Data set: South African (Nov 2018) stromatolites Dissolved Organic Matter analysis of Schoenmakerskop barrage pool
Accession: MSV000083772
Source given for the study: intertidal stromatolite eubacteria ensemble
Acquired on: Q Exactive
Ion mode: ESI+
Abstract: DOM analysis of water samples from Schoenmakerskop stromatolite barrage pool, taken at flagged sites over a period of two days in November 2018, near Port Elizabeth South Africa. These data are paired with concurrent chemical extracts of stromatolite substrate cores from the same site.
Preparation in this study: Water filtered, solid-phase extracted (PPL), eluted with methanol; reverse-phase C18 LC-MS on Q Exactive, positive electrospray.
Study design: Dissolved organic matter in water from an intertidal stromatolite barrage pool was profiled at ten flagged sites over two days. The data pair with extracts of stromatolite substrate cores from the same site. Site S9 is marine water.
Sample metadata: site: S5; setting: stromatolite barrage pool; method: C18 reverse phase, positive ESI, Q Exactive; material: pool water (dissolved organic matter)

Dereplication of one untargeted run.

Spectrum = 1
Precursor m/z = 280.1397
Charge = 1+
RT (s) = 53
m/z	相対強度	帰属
84.0810	9.4	C5H10N+
85.0285	7.8	C4H5O2+
88.0758	7.0	C4H10NO+
97.0285	6.4	C5H5O2+
99.0440	9.1	C5H7O2+
102.0914	30.3	C5H12NO+
118.0862	15.7	C5H12NO2+
120.1018	10.2	C5H14NO2+
127.0388	9.4	C6H7O3+
130.0410	4.9
130.0863	13.2	C6H12NO2+
136.0619	11.0
136.0755	5.7	C8H10NO+
162.0911	5.0	C10H12NO+
198.1124	13.0	C10H16NO3+
212.0912	8.5	C10H14NO4+
216.1234	46.4	C10H18NO4+
234.1343	17.6	C10H20NO5+
244.1182	49.9	C11H18NO5+
262.0830	5.2
262.1291	100.0	C11H20NO6+
280.1386	71.9	C11H22NO7+ precursor
$$$$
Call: C11H22NO7+; most likely C11H21NO7 as [M+H]+. No structure assigned. Class: Carboxylic acids and derivatives. (p = 0.95).
Chance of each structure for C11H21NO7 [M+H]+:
- N-(1-Deoxy-1-fructosyl)valine, CC(C)C(NCC1(O)OC(CO)C(O)C1O)C(=O)O (9%)
- N-(1-deoxy-fructopyranos-1-yl)-valine betaine, CC(C)C(NCC1(O)OCC(O)C(O)C1O)C(=O)O (7%)
- CC(C)C(NCC(=O)C(O)C(O)C(O)CO)C(=O)O (5%)
- CC(C)C(NC(C=O)C(O)C(O)C(O)CO)C(=O)O (4%)
- other (75%)

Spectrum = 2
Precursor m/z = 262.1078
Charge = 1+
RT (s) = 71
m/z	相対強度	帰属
130.0411	100.0	C9H6O+•
262.1115	15.1
$$$$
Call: Composition C14H16NO4+; not identified further. Another ion of the same compound would help confirm this. (p = 0.95)

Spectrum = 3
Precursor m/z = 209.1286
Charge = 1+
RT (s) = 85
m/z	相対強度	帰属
94.0652	6.9	C6H8N+
95.0493	1.7	C6H7O+
99.0441	1.7	C5H7O2+
107.0855	1.6	C8H11+
120.0443	1.7	C7H6NO+
121.0647	1.6	C8H9O+
121.1013	1.6
135.0804	1.6
136.0757	3.5	C8H10NO+
146.0600	6.0	C9H8NO+
149.0961	2.4	C10H13O+
150.0547	3.1	C8H8NO2+
163.0751	1.5	C10H11O2+
163.0868	2.8	C9H11N2O+
163.1116	1.8
164.0704	3.3	C9H10NO2+
174.0551	3.3
181.0976	1.5	C9H13N2O2+
191.0819	3.6
191.1184	1.6	C11H15N2O+
192.0647	5.6
209.1285	100.0	C11H17N2O2+ precursor
$$$$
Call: Composition C11H17N2O2+; not identified further. (p = 0.99)

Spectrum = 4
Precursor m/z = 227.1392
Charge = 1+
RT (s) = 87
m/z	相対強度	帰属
84.0444	5.4	C4H6NO+
95.0490	3.1	C6H7O+
116.0706	7.9	C5H10NO2+
125.0707	4.1	C6H9N2O+
126.0547	3.3	C6H8NO2+
138.0658	3.5
138.1277	15.3	C9H16N+
149.0594	3.2	C9H9O2+
153.0658	12.8	C7H9N2O2+
164.1068	5.2	C10H14NO+
167.0704	4.9	C9H11O3+
167.0820	6.7	C8H11N2O2+
181.0315	3.3
181.0490	12.6
181.0976	4.0	C9H13N2O2+
181.1339	8.3	C10H17N2O+
182.0807	3.3	C9H12NO3+
182.1176	6.3	C10H16NO2+
192.1017	3.5	C11H14NO2+
209.0923	5.7
209.1286	27.9	C11H17N2O2+
227.1389	100.0	C11H19N2O3+ precursor
$$$$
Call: Composition C11H19N2O3+; not identified further. (p = 1.00)

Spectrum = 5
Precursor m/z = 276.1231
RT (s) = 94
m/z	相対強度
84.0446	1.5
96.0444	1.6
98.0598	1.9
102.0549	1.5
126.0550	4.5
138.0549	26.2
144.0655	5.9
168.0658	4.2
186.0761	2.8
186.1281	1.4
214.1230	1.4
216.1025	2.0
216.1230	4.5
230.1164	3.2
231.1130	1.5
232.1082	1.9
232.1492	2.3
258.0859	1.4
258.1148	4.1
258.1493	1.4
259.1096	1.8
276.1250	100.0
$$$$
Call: Not annotated.

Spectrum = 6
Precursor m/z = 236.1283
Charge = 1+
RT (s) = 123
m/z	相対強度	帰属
81.0333	1.7	C5H5O+
86.0601	2.1	C4H8NO+
100.0758	2.3	C5H10NO+
120.0804	1.8	C8H10N+
122.0594	1.5	C7H8NO+
136.0750	1.5	C8H10NO+
150.0910	2.2	C9H12NO+
151.0498	1.7
162.0906	1.7	C10H12NO+
174.1272	1.8	C12H16N+
176.0697	1.6	C10H10NO2+
176.1060	1.5	C11H14NO+
190.0488	1.7
190.0848	4.6
190.1221	3.7	C12H16NO+
191.0805	1.5
192.0999	2.1
208.0946	2.4
218.0793	5.2
218.1169	7.9	C13H16NO2+
219.0753	1.4
236.1271	100.0	C13H18NO3+ precursor
$$$$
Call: Composition C13H18NO3+; not identified further. (p = 0.98)

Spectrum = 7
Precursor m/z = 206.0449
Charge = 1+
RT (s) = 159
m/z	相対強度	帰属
132.0444	5.0	C8H6NO+
178.0499	100.0	C9H8NO3+
206.0448	98.7	C10H8NO4+ precursor
$$$$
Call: C10H8NO4+; most likely C10H7NO4 as [M+H]+. No structure assigned. (p = 0.98).
Chance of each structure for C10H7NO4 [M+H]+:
- xanthurenic acid, O=C(O)c1cc(O)c2cccc(O)c2n1 (26%)
- other (74%)

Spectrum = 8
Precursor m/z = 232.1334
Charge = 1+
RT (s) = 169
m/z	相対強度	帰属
81.0337	7.8	C5H5O+
127.0751	1.0	C7H11O2+
139.0394	1.1
151.0753	1.1	C9H11O2+
158.0962	1.1	C11H12N+
160.0752	0.9	C10H10NO+
169.0858	1.5
172.1116	1.9	C12H14N+
173.1200	1.9	C12H15N+•
174.0551	1.1	C10H8NO2+
186.0901	1.8
186.1272	2.3	C13H16N+
188.0836	2.7	C12H12O2+•
188.1436	2.1	C13H18N+
197.0812	1.4
204.1018	1.1	C12H14NO2+
214.0499	1.2
214.0863	1.8
214.1225	2.7	C14H16NO+
215.0814	0.9
217.1094	1.0	C13H15NO2+•
232.1330	100.0	C14H18NO2+ precursor
$$$$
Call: Composition C14H18NO2+; not identified further. (p = 0.99)

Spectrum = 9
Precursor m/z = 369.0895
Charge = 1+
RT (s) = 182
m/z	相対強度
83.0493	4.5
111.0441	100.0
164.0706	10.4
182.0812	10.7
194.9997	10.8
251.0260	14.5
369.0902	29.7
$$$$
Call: No annotation.

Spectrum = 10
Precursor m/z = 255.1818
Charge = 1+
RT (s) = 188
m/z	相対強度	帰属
93.0699	9.1	C7H9+
107.0856	10.0	C8H11+
109.1012	9.0	C8H13+
113.0709	4.5	C5H9N2O+
126.1277	24.8	C8H16N+
135.1168	100.0	C10H15+
152.1434	5.3	C10H18N+
169.1335	6.1	C9H17N2O+
178.1226	7.9	C11H16NO+
181.0692	6.7
195.1492	49.1	C11H19N2O+
212.1758	49.9	C11H22N3O+
221.1287	4.3
238.1551	55.7	C12H20N3O2+
255.1826	57.4	C12H23N4O2+ precursor
$$$$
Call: C12H23N4O2+; most likely C12H22N4O2 as [M+H]+. No structure assigned. (p = 0.90).
Chance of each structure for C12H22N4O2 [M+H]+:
- CC1(C)C2CCC1(C)C(NC(N)=O)C2NC(N)=O (28%)
- CC1NC(=O)NC1CCCCC1NC(=O)NC1C (in silico) (4%)
- other (68%)

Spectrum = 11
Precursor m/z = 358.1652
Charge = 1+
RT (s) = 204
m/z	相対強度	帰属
87.0441	15.0	C4H7O2+
89.0598	29.2
103.0390	48.4	C4H7O3+
103.0753	2.5	C5H11O2+
107.0703	2.0	C4H11O3+
121.0859	2.1
131.0703	7.7	C6H11O3+
133.0859	25.5
147.0652	6.5	C6H11O4+
162.0549	2.2	C9H8NO2+
163.0965	2.2	C7H15O4+
175.0968	4.3	C8H15O4+
177.1122	5.1
191.0917	2.6	C8H15O5+
207.1225	3.3
235.1173	3.5
323.1131	2.1
340.1580	2.2
341.1810	13.4
358.1659	100.0	C20H24NO5+ precursor
$$$$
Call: Precursor ion composition C20H24NO5+; no structure assigned.

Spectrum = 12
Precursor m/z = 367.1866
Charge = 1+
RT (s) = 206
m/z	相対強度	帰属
116.0707	3.4	C5H10NO2+
121.0761	2.9	C7H9N2+
136.0757	1.5	C8H10NO+
153.1022	2.7	C8H13N2O+
221.1290	2.8	C12H17N2O2+
231.1495	11.3	C14H19N2O+
245.0946	1.6
257.1179	1.3	C16H17O3+
271.1084	5.9	C15H15N2O3+
281.0918	1.6
285.1136	1.2
287.1026	2.8	C15H15N2O4+
291.1704	18.2	C16H23N2O3+
299.1029	2.2
303.1259	1.6
307.1649	3.2	C16H23N2O4+
317.1139	1.6
323.1971	11.4	C17H27N2O4+
335.1232	2.9
349.1374	2.8
349.1772	1.9
367.1876	100.0	C18H27N2O6+ precursor
$$$$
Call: Level 4: C18H26N2O6 | [M+H]+.

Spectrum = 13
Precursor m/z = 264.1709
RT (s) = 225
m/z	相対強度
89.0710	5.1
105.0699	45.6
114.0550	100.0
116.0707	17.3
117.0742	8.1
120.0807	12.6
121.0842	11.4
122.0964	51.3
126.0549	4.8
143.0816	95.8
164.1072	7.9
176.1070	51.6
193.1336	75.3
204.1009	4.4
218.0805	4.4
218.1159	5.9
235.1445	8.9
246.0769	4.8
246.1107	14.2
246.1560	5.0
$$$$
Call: Unknown.

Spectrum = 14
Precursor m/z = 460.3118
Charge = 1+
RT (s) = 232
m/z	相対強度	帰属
87.0442	6.2	C4H7O2+
89.0598	100.0	C4H9O2+
133.0859	90.4
166.1230	5.6	C10H16NO+
177.1122	28.7	C8H17O4+
199.1113	4.4	C14H15O+
213.1595	12.8
221.1376	5.7	C10H21O5+
283.1743	4.0	C12H27O7+
333.1342	4.3
361.1292	4.5
379.1397	9.3
389.1225	4.4
397.1530	6.1
407.1346	9.5
415.2534	40.2	C18H39O10+
425.0995	4.1
425.1483	9.7
442.2010	4.3
460.3145	6.9	C20H46NO10+ precursor
$$$$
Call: C20H46NO10+; most likely C20H42O10 as [M+NH4]+. No structure assigned. Class: Organooxygen compounds. (p = 0.93)

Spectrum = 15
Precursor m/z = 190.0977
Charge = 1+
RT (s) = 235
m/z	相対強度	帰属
91.0539	1.1	C7H7+
93.0701	0.6	C7H9+
95.0856	1.5	C7H11+
118.0655	0.6	C8H8N+
127.0755	0.6
130.0945	0.5
134.0967	0.8	C9H12N+
137.0964	0.6
145.0762	0.7	C9H9N2+
146.0239	0.7
148.0390	1.2
148.0759	0.7	C9H10NO+
155.1068	1.0
162.0549	1.8
162.0910	4.3
163.0502	3.1
172.0385	1.7
172.0871	10.9	C10H10N3+
175.0996	0.5
190.0980	100.0	C10H12N3O+ precursor
$$$$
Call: Composition C10H12N3O+; not identified further. (p = 0.94)

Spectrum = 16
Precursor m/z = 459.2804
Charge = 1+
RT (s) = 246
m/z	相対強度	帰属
87.0442	7.6	C4H7O2+
89.0598	100.0	C4H9O2+
133.0859	60.7
177.1122	13.2	C8H17O4+
$$$$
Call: C20H42O11, seen as [M+H]+; assigned to decaethylene glycol, OCCOCCOCCOCCOCCOCCOCCOCCOCCOCCO. (p = 0.92).
Chance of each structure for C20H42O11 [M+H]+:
- decaethylene glycol, OCCOCCOCCOCCOCCOCCOCCOCCOCCOCCO (92%)
- other (8%)

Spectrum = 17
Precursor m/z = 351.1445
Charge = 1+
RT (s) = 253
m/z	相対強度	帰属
81.0701	8.4	C6H9+
126.1279	16.7
145.1012	7.5	C11H13+
173.0964	10.0	C12H13O+
189.0910	9.3	C12H13O2+
227.1070	8.2	C15H15O2+
241.1213	7.1	C16H17O2+
245.1163	9.6	C15H17O3+
247.1327	23.7	C15H19O3+
249.1123	28.0	C14H17O4+
269.1179	7.5	C17H17O3+
273.1150	7.7
287.1292	11.8
289.1437	21.7	C17H21O4+
305.1031	9.5
305.1419	11.0
307.1525	8.5
315.1243	12.4
319.1288	12.1
333.1371	27.9
333.1816	9.8
351.1445	100.0	C18H23O7+ precursor
$$$$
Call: C18H23O7+; most likely C18H22O7 as [M+H]+. No structure assigned. (p = 0.94).
Chance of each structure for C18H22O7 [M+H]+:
- CCc1oc(=O)cc2c1CC1OC(=O)C3(C)C(O)C(O)C(O)C2(C)C13 (10%)
- CC(C)c1oc(=O)cc2c1C(O)C1OC(=O)C3CC(O)C(O)C2(C)C31 (7%)
- other (83%)

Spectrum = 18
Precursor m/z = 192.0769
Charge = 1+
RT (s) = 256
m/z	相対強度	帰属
118.0652	0.9	C8H8N+
146.0602	1.4
148.0505	1.1	C7H6N3O+
149.0585	4.6	C7H7N3O+•
160.0757	1.1
164.0820	19.8	C8H10N3O+
164.1065	0.8
174.0550	1.2
174.0910	1.7
177.0533	2.5	C8H7N3O2+•
192.0770	100.0	C9H10N3O2+ precursor
$$$$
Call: C9H10N3O2+; most likely C9H9N3O2 as [M+H]+. No structure assigned. (p = 0.91)

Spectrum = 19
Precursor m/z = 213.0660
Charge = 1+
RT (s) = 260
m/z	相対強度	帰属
107.0856	6.4
123.0804	9.0
149.0962	6.3
153.0909	3.7
167.0858	7.0
167.1070	9.2
171.0134	6.1
177.0910	5.0
185.0711	87.5	C11H9N2O+
185.1171	3.7
195.0479	13.9
195.1021	6.9
213.0659	100.0	C12H9N2O2+ precursor
$$$$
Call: C12H9N2O2+; most likely C12H8N2O2 as [M+H]+. No structure assigned. (p = 0.99).
Chance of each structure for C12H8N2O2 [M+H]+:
- 9H-pyrido[3,4-b]indole-3-carboxylic acid, O=C(O)c1cc2c(cn1)[nH]c1ccccc12 (22%)
- other (78%)

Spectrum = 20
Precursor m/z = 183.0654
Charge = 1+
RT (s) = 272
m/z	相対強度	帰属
95.0492	72.0	C6H7O+
123.0440	100.0	C7H7O2+
123.0801	4.7
140.0467	26.6	C7H8O3+•
155.0702	34.4	C8H11O3+
183.0656	9.4	C9H11O4+ precursor
$$$$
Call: C9H11O4+; most likely C9H10O4 as [M+H]+. No structure assigned. (p = 0.96).
Chance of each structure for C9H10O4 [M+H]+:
- Syringaldehyde, COc1cc(C=O)cc(OC)c1O (28%)
- 5-hydroxy-2,4-dimethoxybenzaldehyde, COc1cc(OC)c(C=O)cc1O (3%)
- 4-hydroxy-2,5-dimethoxybenzaldehyde, COc1cc(C=O)c(OC)cc1O (3%)
- other (66%)

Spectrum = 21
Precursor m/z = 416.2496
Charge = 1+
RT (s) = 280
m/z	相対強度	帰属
75.0443	14.3	C3H7O2+
89.0598	33.4	C4H9O2+
97.0650	11.8	C6H9O+
99.0441	36.8	C5H7O2+
101.0597	21.8	C5H9O2+
103.0754	100.0	C5H11O2+
127.0755	18.6	C7H11O2+
131.0703	57.6	C6H11O3+
159.1017	21.7	C8H15O3+
187.0965	10.8	C9H15O4+
191.0915	33.3	C8H15O5+
191.1279	21.6	C9H19O4+
247.1165	19.8
317.1385	11.6
335.1122	11.0
335.1489	17.6
353.1602	11.9
363.1437	27.7
381.1169	11.1
381.1578	26.5
398.1679	16.5
399.2205	16.0
$$$$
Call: C17H38NO10+; most likely C17H34O10 as [M+NH4]+. No structure assigned. (p = 0.92)

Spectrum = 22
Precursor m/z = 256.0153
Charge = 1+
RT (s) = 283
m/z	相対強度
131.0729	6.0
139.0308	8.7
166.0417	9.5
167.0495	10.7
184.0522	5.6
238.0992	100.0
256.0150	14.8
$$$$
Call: No annotation.

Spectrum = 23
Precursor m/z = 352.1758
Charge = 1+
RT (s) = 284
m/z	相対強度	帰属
93.0574	3.6	C6H7N+•
94.0652	6.1	C6H8N+
108.0810	1.1	C7H10N+
118.0651	3.4	C8H8N+
136.0758	14.2	C8H10NO+
137.0836	6.7	C8H11NO+•
138.0913	9.5	C8H12NO+
153.0910	1.4	C9H13O2+
154.0862	2.5	C8H12NO2+
168.0657	1.1	C8H10NO3+
186.0399	1.9	C7H8NO5+
254.1386	1.9	C13H20NO4+
260.1283	2.8	C15H18NO3+
262.1439	4.2	C15H20NO3+
288.1244	1.5
292.1188	1.2	C15H18NO5+
317.1393	1.2	C18H21O5+
320.1502	3.1	C17H22NO5+
334.1292	2.4
334.1687	1.6
335.1493	1.8	C18H23O6+
352.1759	100.0	C18H26NO6+ precursor
$$$$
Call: Composition C18H26NO6+; not identified further. (p = 1.00)

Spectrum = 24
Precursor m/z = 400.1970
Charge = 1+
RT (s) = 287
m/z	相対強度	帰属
123.0803	14.8
217.1224	15.8	C14H17O2+
259.1328	18.1	C16H19O3+
273.1483	18.6	C17H21O3+
277.1426	15.0	C16H21O4+
287.1278	16.3	C17H19O4+
291.1227	21.2	C16H19O5+
291.1589	18.4	C17H23O4+
301.1435	35.2	C18H21O4+
319.1173	30.0	C17H19O6+
319.1539	60.6	C18H23O5+
329.1386	19.7	C19H21O5+
337.1275	39.6	C17H21O7+
337.1647	39.1	C18H25O6+
347.1117	17.3
347.1490	55.7	C19H23O6+
365.1216	53.4
365.1596	88.2	C19H25O7+
382.1255	16.2
382.1719	16.8
383.1307	27.0
383.1698	100.0	C19H27O8+
$$$$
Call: C19H30NO8+; most likely C19H26O8 as [M+NH4]+. No structure assigned. (p = 0.95)

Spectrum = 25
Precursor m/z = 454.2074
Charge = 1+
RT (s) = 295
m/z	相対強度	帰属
121.0650	13.5	C8H9O+
299.1296	11.1
327.1232	10.8	C19H19O5+
327.1596	13.2	C20H23O4+
345.1695	66.0	C20H25O5+
355.1552	19.2	C21H23O5+
357.1704	22.7	C21H25O5+
359.1134	11.3	C19H19O7+
359.1482	12.4	C20H23O6+
373.1271	13.6	C20H21O7+
373.1660	59.0
375.1812	55.4	C21H27O6+
377.1607	13.2	C20H25O7+
391.1334	23.8
391.1847	16.3	C17H29NO9+•
401.1206	14.0
401.1623	29.8
419.1344	20.6
419.1714	100.0	C22H27O8+
437.1374	16.9
437.1900	47.4
454.2071	38.0	C22H32NO9+ precursor
$$$$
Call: C22H32NO9+; most likely C22H28O9 as [M+NH4]+. No structure assigned. (p = 0.96)
